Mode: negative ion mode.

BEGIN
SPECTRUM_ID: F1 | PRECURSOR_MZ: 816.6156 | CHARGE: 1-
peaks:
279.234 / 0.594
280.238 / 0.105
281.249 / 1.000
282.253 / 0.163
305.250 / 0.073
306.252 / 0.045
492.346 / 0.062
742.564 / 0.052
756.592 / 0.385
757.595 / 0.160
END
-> Likely formula C44H86NO7P ([M+HCOO]-, ion C45H87NO9P-). Likely class: Glycerophospholipids. Estimated probability 0.94. Elutes at 14.9 min. Energy setting: 24.
Peak formulas, by exact mass: 279.234 C18H31O2- | 281.249 C18H33O2- | 305.250 C20H33O2- | 492.346 C25H51NO6P- | 756.592 C43H83NO7P- loss of C2H4O2

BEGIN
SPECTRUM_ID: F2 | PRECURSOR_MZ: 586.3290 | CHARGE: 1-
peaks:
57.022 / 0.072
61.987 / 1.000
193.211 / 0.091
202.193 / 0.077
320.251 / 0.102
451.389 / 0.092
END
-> No annotation. Elutes at 14.9 min. Energy setting: 24.

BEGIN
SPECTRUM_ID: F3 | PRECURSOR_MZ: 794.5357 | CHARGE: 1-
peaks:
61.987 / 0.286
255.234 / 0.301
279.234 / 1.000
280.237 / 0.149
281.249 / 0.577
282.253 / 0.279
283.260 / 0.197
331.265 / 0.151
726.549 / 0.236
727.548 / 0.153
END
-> Ion formula C42H78NNaO9P-; adduct and structure open. Likely class: Glycerophospholipids. Another ion of the same compound would help confirm this. Estimated probability 0.92. Elutes at 14.9 min. Energy setting: 24.
Peak formulas, by exact mass: 255.234 C16H31O2- | 279.234 C18H31O2- | 281.249 C18H33O2- | 331.265 C22H35O2-

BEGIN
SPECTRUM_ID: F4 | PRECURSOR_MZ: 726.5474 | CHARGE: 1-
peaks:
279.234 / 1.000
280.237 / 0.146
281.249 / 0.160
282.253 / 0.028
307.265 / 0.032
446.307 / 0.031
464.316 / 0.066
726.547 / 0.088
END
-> Likely formula C41H78NO7P ([M-H]-, ion C41H77NO7P-). Likely class: Glycerophospholipids. Estimated probability 0.99. Elutes at 14.9 min. Energy setting: 24.
Peak formulas, by exact mass: 279.234 C18H31O2- | 281.249 C18H33O2- | 464.316 C23H47NO6P- | 726.547 C41H77NO7P- (precursor)

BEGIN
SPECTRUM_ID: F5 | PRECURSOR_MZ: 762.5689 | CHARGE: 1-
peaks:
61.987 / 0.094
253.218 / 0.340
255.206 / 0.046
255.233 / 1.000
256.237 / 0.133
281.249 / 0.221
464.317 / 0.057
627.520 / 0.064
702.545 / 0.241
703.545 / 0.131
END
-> Likely formula C40H80NO7P ([M+HCOO]-, ion C41H81NO9P-). Estimated probability 0.92. Elutes at 14.9 min. Energy setting: 24.
Peak formulas, by exact mass: 253.218 C16H29O2- | 255.233 C16H31O2- | 281.249 C18H33O2- | 464.317 C23H47NO6P- | 702.545 C39H77NO7P- loss of C2H4O2

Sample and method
Species: Homo sapiens
Acquired on: Thermo Q Exactive Orbitrap
Material: cultured cells
Strain: THP1
Genotype: IFITM3 overexpression
Sample: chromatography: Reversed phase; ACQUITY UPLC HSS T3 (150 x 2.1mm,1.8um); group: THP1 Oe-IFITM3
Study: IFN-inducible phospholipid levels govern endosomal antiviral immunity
